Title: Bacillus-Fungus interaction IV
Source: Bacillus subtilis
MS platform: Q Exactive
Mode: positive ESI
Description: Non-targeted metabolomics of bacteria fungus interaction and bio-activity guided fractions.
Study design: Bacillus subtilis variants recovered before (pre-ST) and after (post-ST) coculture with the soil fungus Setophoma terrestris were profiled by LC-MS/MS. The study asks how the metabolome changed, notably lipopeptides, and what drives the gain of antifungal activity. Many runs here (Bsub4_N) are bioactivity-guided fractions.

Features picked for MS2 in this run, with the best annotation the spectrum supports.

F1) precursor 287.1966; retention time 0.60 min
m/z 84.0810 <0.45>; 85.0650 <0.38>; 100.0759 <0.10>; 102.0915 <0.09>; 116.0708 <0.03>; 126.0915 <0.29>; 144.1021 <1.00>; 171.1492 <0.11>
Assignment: Ion formula C14H27N2O4+; adduct and structure open. Estimated probability 0.99.
Peak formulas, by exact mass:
- 84.0810 = C5H10N+
- 85.0650 = C5H9O+
- 100.0759 = C5H10NO+
- 102.0915 = C5H12NO+
- 126.0915 = C7H12NO+
- 144.1021 = C7H14NO2+
- 171.1492 = C9H19N2O+

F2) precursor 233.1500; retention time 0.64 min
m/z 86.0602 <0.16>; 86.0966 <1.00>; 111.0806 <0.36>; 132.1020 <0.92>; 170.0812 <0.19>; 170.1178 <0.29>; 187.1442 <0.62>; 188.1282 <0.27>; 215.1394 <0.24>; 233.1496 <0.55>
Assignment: Ion formula C10H21N2O4+; adduct and structure open. Estimated probability 1.00.
Peak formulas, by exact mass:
- 86.0602 = C4H8NO+
- 86.0966 = C5H12N+
- 111.0806 = C7H11O+
- 132.1020 = C6H14NO2+
- 170.0812 = C8H12NO3+ (loss of C2H9NO)
- 170.1178 = C9H16NO2+ (loss of CH5NO2)
- 187.1442 = C9H19N2O2+ (loss of CH2O2)
- 188.1282 = C9H18NO3+ (loss of CH3NO)
- 215.1394 = C10H19N2O3+ (loss of H2O)
- 233.1496 = precursor

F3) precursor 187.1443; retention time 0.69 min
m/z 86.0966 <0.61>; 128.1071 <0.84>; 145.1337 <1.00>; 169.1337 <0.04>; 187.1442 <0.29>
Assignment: Ion formula C9H19N2O2+; adduct and structure open. Estimated probability 1.00.
Peak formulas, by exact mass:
- 86.0966 = C5H12N+
- 128.1071 = C7H14NO+ (loss of C2H5NO)
- 145.1337 = C7H17N2O+ (loss of C2H2O)
- 187.1442 = precursor

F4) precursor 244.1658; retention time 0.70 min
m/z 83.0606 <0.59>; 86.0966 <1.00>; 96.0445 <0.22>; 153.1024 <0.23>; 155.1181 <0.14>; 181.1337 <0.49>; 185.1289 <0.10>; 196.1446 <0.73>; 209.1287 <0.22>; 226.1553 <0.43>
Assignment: Ion formula C11H22N3O3+; adduct and structure open. Estimated probability 0.99.
Peak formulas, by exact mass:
- 83.0606 = C4H7N2+
- 86.0966 = C5H12N+
- 96.0445 = C5H6NO+
- 153.1024 = C8H13N2O+ (loss of C3H9NO2)
- 155.1181 = C8H15N2O+ (loss of C3H7NO2)
- 181.1337 = C10H17N2O+ (loss of CH5NO2)
- 185.1289 = C9H17N2O2+ (loss of C2H5NO)
- 196.1446 = C10H18N3O+ (loss of CH4O2)
- 209.1287 = C11H17N2O2+ (loss of H2O + NH3)
- 226.1553 = C11H20N3O2+ (loss of H2O)

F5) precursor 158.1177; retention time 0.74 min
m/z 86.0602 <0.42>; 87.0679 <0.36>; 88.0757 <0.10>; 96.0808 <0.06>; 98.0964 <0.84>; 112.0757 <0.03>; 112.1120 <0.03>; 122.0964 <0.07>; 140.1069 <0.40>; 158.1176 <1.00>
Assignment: C8H16NO2+; most likely C8H15NO2 as [M+H]+. No structure assigned. Estimated probability 0.86.
Peak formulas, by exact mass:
- 86.0602 = C4H8NO+ (loss of C4H8O)
- 88.0757 = C4H10NO+ (loss of C4H6O)
- 96.0808 = C6H10N+ (loss of C2H6O2)
- 98.0964 = C6H12N+ (loss of C2H4O2)
- 122.0964 = C8H12N+ (loss of 2 H2O)
- 140.1069 = C8H14NO+ (loss of H2O)
- 158.1176 = precursor

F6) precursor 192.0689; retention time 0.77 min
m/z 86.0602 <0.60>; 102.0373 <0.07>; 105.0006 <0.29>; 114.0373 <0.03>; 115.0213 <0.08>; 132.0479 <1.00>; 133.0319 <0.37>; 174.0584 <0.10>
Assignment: Ion formula C7H14NO3S+; adduct and structure open. Class: Carboxylic acids and derivatives. Estimated probability 0.99.
Peak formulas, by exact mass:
- 86.0602 = C4H8NO+
- 102.0373 = C4H8NS+ (loss of C3H6O3)
- 105.0006 = C3H5O2S+ (loss of C4H9NO)
- 115.0213 = C5H7OS+ (loss of C2H7NO2)
- 132.0479 = C5H10NOS+ (loss of C2H4O2)
- 133.0319 = C5H9O2S+ (loss of C2H5NO)
- 174.0584 = C7H12NO2S+ (loss of H2O)

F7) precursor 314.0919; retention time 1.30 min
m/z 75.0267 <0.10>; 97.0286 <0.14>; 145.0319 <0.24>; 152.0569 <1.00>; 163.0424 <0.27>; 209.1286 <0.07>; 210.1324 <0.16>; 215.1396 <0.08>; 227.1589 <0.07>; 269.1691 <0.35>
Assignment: C11H16N5O4S+; most likely C11H15N5O4S as [M+H]+. No structure assigned. Estimated probability 0.99.
Ranked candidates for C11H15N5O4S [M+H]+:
- CSCC1OC(n2cnc3c(=O)[nH]c(N)nc32)C(O)C1O (0.48)
- CSCC1OC(n2c(=O)[nH]c3c(N)ncnc32)C(O)C1O (0.06)
- not listed (0.46)
Peak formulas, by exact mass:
- 75.0267 = C3H7S+
- 97.0286 = C5H5O2+
- 145.0319 = C6H9O2S+
- 152.0569 = C5H6N5O+
- 163.0424 = C6H11O3S+

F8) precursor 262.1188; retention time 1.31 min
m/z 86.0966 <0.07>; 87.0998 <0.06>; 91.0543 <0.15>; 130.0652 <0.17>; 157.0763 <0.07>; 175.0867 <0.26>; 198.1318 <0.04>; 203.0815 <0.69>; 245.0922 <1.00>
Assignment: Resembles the [M+H]+ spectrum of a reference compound (O=C(O)CNCc1c[nH]c2ccccc12, m/z 205.0972); the precursor differs by +C2H3NO. So [M+H]+ of C13H15N3O3. The link is tentative.
Peak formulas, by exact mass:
- 130.0652 = C9H8N+
- 175.0867 = C10H11N2O+ (loss of C3H5NO2)
- 203.0815 = C11H11N2O2+ (loss of C2H5NO)
- 245.0922 = C13H13N2O3+ (loss of NH3)

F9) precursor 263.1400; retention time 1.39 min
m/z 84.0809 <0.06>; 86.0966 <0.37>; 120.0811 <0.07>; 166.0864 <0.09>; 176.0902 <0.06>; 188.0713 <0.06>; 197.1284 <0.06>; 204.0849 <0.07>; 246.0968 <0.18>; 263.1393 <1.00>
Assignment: Ion formula C14H19N2O3+; adduct and structure open. Possibly formed in the source. Estimated probability 0.95.
Peak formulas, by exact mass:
- 84.0809 = C5H10N+
- 86.0966 = C5H12N+
- 120.0811 = C8H10N+
- 166.0864 = C9H12NO2+ (loss of C5H7NO)
- 188.0713 = C11H10NO2+ (loss of C3H9NO)
- 197.1284 = C10H17N2O2+ (loss of C4H2O)
- 263.1393 = precursor

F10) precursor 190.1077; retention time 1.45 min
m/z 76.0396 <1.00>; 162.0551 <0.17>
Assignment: Ion formula C8H16NO4+; adduct and structure open. Estimated probability 1.00.
Peak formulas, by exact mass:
- 76.0396 = C2H6NO2+

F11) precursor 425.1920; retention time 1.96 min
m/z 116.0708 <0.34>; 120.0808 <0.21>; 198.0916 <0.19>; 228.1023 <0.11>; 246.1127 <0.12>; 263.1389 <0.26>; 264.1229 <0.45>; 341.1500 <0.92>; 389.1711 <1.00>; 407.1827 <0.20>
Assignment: C20H29N2O8+; most likely C20H28N2O8 as [M+H]+. No structure assigned. Estimated probability 0.95.
Ranked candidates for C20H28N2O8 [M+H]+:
- O=C(CNC(Cc1ccccc1)C(=O)N1CCCC1C(=O)O)C(O)C(O)C(O)CO (in silico) (0.13)
- O=C(O)C1CCCN1C(=O)C(Cc1ccccc1)NCC1(O)OC(CO)C(O)C1O (in silico) (0.04)
- not listed (0.83)
Peak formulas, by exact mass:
- 116.0708 = C5H10NO2+
- 120.0808 = C8H10N+
- 198.0916 = C13H12NO+
- 228.1023 = C14H14NO2+
- 246.1127 = C14H16NO3+
- 263.1389 = C14H19N2O3+
- 264.1229 = C14H18NO4+
- 341.1500 = C19H21N2O4+ (loss of CH8O4)
- 389.1711 = C20H25N2O6+ (loss of 2 H2O)
- 407.1827 = C20H27N2O7+ (loss of H2O)

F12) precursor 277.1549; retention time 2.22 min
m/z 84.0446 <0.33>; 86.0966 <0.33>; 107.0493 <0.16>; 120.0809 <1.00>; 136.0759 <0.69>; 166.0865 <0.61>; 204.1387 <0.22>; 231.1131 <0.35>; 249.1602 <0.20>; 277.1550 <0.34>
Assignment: Ion formula C15H21N2O3+; adduct and structure open. Class: Carboxylic acids and derivatives. Estimated probability 1.00.
Ranked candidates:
- Cyclo(Tyr-Leu), CC(C)CC1NC(=O)C(Cc2ccc(O)cc2)NC1=O as [M+H]+ (0.22)
- CCC(C)C1NC(=O)C(Cc2ccc(O)cc2)NC1=O as [M+H]+ (0.21)
- H-Leu-Tyr-OH, CC(C)CC(N)C(=O)NC(Cc1ccc(O)cc1)C(=O)O as [M+H-H2O]+ (0.03)
- not listed (0.54)
Peak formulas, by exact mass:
- 84.0446 = C4H6NO+
- 86.0966 = C5H12N+
- 107.0493 = C7H7O+
- 120.0809 = C8H10N+
- 136.0759 = C8H10NO+
- 166.0865 = C9H12NO2+
- 204.1387 = C13H18NO+ (loss of C2H3NO2)
- 231.1131 = C13H15N2O2+ (loss of C2H6O)
- 249.1602 = C14H21N2O2+ (loss of CO)
- 277.1550 = precursor

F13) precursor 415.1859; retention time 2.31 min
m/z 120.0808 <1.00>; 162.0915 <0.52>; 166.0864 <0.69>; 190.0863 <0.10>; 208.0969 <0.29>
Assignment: Ion formula C22H27N2O6+; adduct and structure open. Class: Carboxylic acids and derivatives. Estimated probability 0.98.
Ranked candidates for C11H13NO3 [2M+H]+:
- N-acetylphenylalanine, CC(=O)NC(Cc1ccccc1)C(=O)O (0.30)
- not listed (0.70)
Peak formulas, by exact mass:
- 120.0808 = C8H10N+
- 162.0915 = C10H12NO+
- 166.0864 = C9H12NO2+
- 190.0863 = C11H12NO2+
- 208.0969 = C11H14NO3+

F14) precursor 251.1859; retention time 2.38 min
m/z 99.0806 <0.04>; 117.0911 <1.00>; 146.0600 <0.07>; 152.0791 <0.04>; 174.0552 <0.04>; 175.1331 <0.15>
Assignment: C12H27O5+; most likely C12H26O5 as [M+H]+. No structure assigned. Estimated probability 0.98.
Ranked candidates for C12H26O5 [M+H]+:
- CC(O)COCC(C)OC(C)COCC(C)O (0.29)
- Tetrapropylene glycol, CC(O)COC(C)COC(C)COC(C)CO (0.18)
- CC(O)COC(C)COCC(C)OCC(C)O (0.17)
- 1-[2-[2-(2-hydroxypropoxy)propoxy]propoxy]propan-2-ol, CC(O)COCC(C)OCC(C)OCC(C)O (0.09)
- 3-[3-[3-(3-hydroxypropoxy)propoxy]propoxy]propan-1-ol, OCCCOCCCOCCCOCCCO (0.09)
- not listed (0.18)
Peak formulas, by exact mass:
- 99.0806 = C6H11O+
- 117.0911 = C6H13O2+
- 175.1331 = C9H19O3+ (loss of C3H8O2)

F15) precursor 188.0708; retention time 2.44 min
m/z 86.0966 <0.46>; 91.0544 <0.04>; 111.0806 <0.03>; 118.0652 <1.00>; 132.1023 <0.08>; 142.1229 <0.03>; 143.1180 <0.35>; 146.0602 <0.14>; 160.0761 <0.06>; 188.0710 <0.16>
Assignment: Ion formula C11H10NO2+; adduct and structure open. Estimated probability 0.99.
Peak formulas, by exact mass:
- 91.0544 = C7H7+ (loss of C4H3NO2)
- 118.0652 = C8H8N+ (loss of C3H2O2)
- 146.0602 = C9H8NO+ (loss of C2H2O)
- 160.0761 = C10H10NO+ (loss of CO)
- 188.0710 = precursor

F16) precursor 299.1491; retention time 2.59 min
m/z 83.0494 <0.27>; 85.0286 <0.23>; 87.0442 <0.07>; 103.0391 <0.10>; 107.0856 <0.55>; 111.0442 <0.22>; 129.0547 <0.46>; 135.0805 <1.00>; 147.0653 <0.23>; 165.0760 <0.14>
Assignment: C15H23O6+; most likely C15H22O6 as [M+H]+. No structure assigned. Estimated probability 0.98.
Ranked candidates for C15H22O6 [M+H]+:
- Cc1ccc(C2OCC(O)C(C(O)C(O)CO)O2)cc1C (0.09)
- Cc1ccc(C2OC(CO)C(O)C(C(O)CO)O2)cc1C (0.08)
- Cc1ccc(C2OCC(O)C(C(O)C(O)CO)O2)c(C)c1 (0.06)
- not listed (0.77)
Peak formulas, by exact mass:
- 83.0494 = C5H7O+
- 85.0286 = C4H5O2+
- 87.0442 = C4H7O2+
- 103.0391 = C4H7O3+
- 107.0856 = C8H11+
- 111.0442 = C6H7O2+
- 129.0547 = C6H9O3+
- 135.0805 = C9H11O+
- 147.0653 = C6H11O4+
- 165.0760 = C6H13O5+

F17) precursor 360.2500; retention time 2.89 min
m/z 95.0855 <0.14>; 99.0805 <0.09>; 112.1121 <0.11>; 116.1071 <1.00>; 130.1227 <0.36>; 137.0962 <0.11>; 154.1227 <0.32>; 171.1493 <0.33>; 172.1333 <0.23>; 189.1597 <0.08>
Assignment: C17H34N3O5+; most likely C17H33N3O5 as [M+H]+. No structure assigned. Estimated probability 0.85.
Peak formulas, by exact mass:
- 95.0855 = C7H11+
- 99.0805 = C6H11O+
- 112.1121 = C7H14N+
- 116.1071 = C6H14NO+
- 130.1227 = C7H16NO+
- 137.0962 = C9H13O+
- 154.1227 = C9H16NO+
- 171.1493 = C9H19N2O+
- 172.1333 = C9H18NO2+
- 189.1597 = C9H21N2O2+

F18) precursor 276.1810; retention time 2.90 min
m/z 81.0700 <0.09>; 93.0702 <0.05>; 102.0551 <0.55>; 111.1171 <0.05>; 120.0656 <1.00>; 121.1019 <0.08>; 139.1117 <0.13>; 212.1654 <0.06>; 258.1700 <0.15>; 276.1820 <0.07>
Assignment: C13H26NO5+; most likely C13H25NO5 as [M+H]+. No structure assigned. Estimated probability 0.99.
Peak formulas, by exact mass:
- 81.0700 = C6H9+
- 93.0702 = C7H9+
- 102.0551 = C4H8NO2+
- 111.1171 = C8H15+
- 120.0656 = C4H10NO3+
- 121.1019 = C9H13+
- 139.1117 = C9H15O+
- 212.1654 = C12H22NO2+ (loss of CH2O2 + H2O)
- 258.1700 = C13H24NO4+ (loss of H2O)
- 276.1820 = precursor

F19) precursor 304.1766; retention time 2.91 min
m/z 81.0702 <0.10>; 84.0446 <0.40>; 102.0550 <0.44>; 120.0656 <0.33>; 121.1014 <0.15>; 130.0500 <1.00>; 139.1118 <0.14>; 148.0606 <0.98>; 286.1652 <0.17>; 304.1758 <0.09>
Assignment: C14H26NO6+; most likely C14H25NO6 as [M+H]+. No structure assigned. Estimated probability 0.98.
Peak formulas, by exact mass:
- 81.0702 = C6H9+
- 84.0446 = C4H6NO+
- 102.0550 = C4H8NO2+
- 120.0656 = C4H10NO3+
- 121.1014 = C9H13+
- 130.0500 = C5H8NO3+
- 139.1118 = C9H15O+
- 148.0606 = C5H10NO4+
- 286.1652 = C14H24NO5+ (loss of H2O)
- 304.1758 = precursor

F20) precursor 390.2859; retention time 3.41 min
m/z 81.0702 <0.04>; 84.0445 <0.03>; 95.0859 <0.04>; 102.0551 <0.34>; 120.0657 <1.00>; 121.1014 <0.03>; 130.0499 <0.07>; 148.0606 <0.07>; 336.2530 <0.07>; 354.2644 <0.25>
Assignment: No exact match. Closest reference: Thr-C15:0, CCCCCCCCCCCCCCC(=O)NC(C(=O)O)C(C)O ([M+H]+ 344.2795), shifted by +46.0055 (+CH2O2). Formula C20H39NO6, [M+H]+. The link is tentative.
Peak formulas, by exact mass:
- 81.0702 = C6H9+
- 84.0445 = C4H6NO+
- 95.0859 = C7H11+
- 102.0551 = C4H8NO2+
- 120.0657 = C4H10NO3+
- 130.0499 = C5H8NO3+
- 148.0606 = C5H10NO4+

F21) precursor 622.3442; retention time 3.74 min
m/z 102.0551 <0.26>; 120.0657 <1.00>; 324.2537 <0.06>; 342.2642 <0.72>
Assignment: Ion formula C29H52NO13+; adduct and structure open. Estimated probability 0.95.
Peak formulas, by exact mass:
- 102.0551 = C4H8NO2+
- 120.0657 = C4H10NO3+
- 324.2537 = C19H34NO3+
- 342.2642 = C19H36NO4+

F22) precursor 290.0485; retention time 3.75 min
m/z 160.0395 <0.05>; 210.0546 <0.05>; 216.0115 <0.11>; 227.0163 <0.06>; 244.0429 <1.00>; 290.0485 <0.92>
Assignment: C14H12NO4S+; most likely C14H11NO4S as [M+H]+. No structure assigned. Estimated probability 0.87.
Peak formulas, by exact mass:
- 160.0395 = C9H6NO2+
- 210.0546 = C13H8NO2+ (loss of CH4O2S)
- 216.0115 = C11H6NO2S+ (loss of C3H6O2)
- 227.0163 = C13H7O2S+ (loss of CH5NO2)
- 244.0429 = C13H10NO2S+ (loss of CH2O2)
- 290.0485 = precursor

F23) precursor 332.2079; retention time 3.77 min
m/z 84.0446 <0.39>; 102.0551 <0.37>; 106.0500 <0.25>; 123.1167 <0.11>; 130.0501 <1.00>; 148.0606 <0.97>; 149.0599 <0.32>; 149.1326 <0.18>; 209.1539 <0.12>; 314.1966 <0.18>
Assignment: C16H30NO6+; most likely C16H29NO6 as [M+H]+. No structure assigned. Estimated probability 0.99.
Ranked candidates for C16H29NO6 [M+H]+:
- 3-hydroxyundecanoyl glutamic acid, CCCCCCCCC(O)CC(=O)NC(CCC(=O)O)C(=O)O (in silico) (0.12)
- not listed (0.88)
Peak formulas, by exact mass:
- 84.0446 = C4H6NO+
- 102.0551 = C4H8NO2+
- 106.0500 = C3H8NO3+
- 123.1167 = C9H15+
- 130.0501 = C5H8NO3+
- 148.0606 = C5H10NO4+
- 149.0599 = C9H9O2+
- 149.1326 = C11H17+
- 209.1539 = C13H21O2+
- 314.1966 = C16H28NO5+ (loss of H2O)

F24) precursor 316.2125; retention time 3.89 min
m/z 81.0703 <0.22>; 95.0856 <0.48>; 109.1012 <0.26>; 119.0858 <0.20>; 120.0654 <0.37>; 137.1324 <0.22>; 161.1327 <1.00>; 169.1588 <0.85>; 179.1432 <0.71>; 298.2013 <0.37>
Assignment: C16H30NO5+; most likely C16H29NO5 as [M+H]+. No structure assigned. Estimated probability 0.84.
Peak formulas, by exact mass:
- 81.0703 = C6H9+
- 95.0856 = C7H11+
- 109.1012 = C8H13+
- 119.0858 = C9H11+
- 120.0654 = C4H10NO3+
- 137.1324 = C10H17+
- 161.1327 = C12H17+
- 169.1588 = C11H21O+
- 179.1432 = C12H19O+
- 298.2013 = C16H28NO4+ (loss of H2O)

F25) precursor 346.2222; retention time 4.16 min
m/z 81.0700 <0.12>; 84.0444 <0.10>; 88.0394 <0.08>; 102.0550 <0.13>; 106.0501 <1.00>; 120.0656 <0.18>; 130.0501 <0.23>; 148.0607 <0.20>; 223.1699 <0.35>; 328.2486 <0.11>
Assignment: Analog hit: 3-hydroxylauroyl serine | CCCCCCCCCC(O)CC(=O)NC(CO)C(=O)O | [M+H]+ | delta +42.0106 | +C2H2O. Likely C17H31NO6, observed as [M+H]+. The formula is firmer than the structure.
Peak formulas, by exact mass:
- 81.0700 = C6H9+
- 84.0444 = C4H6NO+
- 88.0394 = C3H6NO2+
- 102.0550 = C4H8NO2+
- 106.0501 = C3H8NO3+
- 130.0501 = C5H8NO3+
- 148.0607 = C5H10NO4+
- 223.1699 = C14H23O2+

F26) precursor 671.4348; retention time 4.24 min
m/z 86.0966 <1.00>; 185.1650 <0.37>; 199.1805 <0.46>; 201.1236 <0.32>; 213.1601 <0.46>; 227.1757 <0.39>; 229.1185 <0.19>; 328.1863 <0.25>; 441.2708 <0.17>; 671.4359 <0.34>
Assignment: C32H59N6O9+; most likely C32H58N6O9 as [M+H]+. No structure assigned. Estimated probability 0.99.
Peak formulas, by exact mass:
- 86.0966 = C5H12N+
- 185.1650 = C10H21N2O+
- 199.1805 = C11H23N2O+
- 201.1236 = C9H17N2O3+
- 213.1601 = C11H21N2O2+
- 227.1757 = C12H23N2O2+
- 229.1185 = C10H17N2O4+
- 328.1863 = C15H26N3O5+
- 441.2708 = C21H37N4O6+
- 671.4359 = precursor

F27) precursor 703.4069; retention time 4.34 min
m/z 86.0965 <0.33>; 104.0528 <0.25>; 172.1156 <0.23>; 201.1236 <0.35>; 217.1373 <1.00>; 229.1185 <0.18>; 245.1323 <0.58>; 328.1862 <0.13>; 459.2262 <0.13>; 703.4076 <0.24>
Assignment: C32H59N6O9S+; most likely C32H58N6O9S as [M+H]+. No structure assigned. Estimated probability 0.99.
Peak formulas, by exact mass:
- 86.0965 = C5H12N+
- 104.0528 = C4H10NS+
- 172.1156 = C9H18NS+
- 201.1236 = C9H17N2O3+
- 217.1373 = C10H21N2OS+
- 229.1185 = C10H17N2O4+
- 328.1862 = C15H26N3O5+
- 459.2262 = C20H35N4O6S+
- 703.4076 = precursor

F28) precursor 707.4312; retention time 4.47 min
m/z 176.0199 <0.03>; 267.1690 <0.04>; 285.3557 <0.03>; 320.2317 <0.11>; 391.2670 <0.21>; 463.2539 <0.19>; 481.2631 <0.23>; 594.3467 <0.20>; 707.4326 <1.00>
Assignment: C33H60N6NaO9+; most likely C33H60N6O9 as [M+Na]+. No structure assigned. Estimated probability 0.97.
Peak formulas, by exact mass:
- 267.1690 = C12H24N2NaO3+
- 320.2317 = C16H31N3NaO2+
- 594.3467 = C27H49N5NaO8+
- 707.4326 = precursor

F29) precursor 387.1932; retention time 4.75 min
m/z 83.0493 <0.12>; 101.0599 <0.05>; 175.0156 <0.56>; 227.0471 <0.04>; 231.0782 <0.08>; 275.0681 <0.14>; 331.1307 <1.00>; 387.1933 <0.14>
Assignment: Unknown.

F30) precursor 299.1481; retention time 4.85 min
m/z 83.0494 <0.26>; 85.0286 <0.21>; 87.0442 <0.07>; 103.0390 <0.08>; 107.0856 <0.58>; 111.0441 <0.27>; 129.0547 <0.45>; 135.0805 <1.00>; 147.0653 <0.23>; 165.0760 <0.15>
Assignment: C15H23O6+; most likely C15H22O6 as [M+H]+. No structure assigned. Estimated probability 0.98.
Ranked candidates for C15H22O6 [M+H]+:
- Cc1ccc(C2OCC(O)C(C(O)C(O)CO)O2)cc1C (0.10)
- Cc1ccc(C2OC(CO)C(O)C(C(O)CO)O2)cc1C (0.08)
- Cc1ccc(C2OCC(O)C(C(O)C(O)CO)O2)c(C)c1 (0.06)
- not listed (0.76)
Peak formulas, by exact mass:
- 83.0494 = C5H7O+
- 85.0286 = C4H5O2+
- 87.0442 = C4H7O2+
- 103.0390 = C4H7O3+
- 107.0856 = C8H11+
- 111.0441 = C6H7O2+
- 129.0547 = C6H9O3+
- 135.0805 = C9H11O+
- 147.0653 = C6H11O4+
- 165.0760 = C6H13O5+
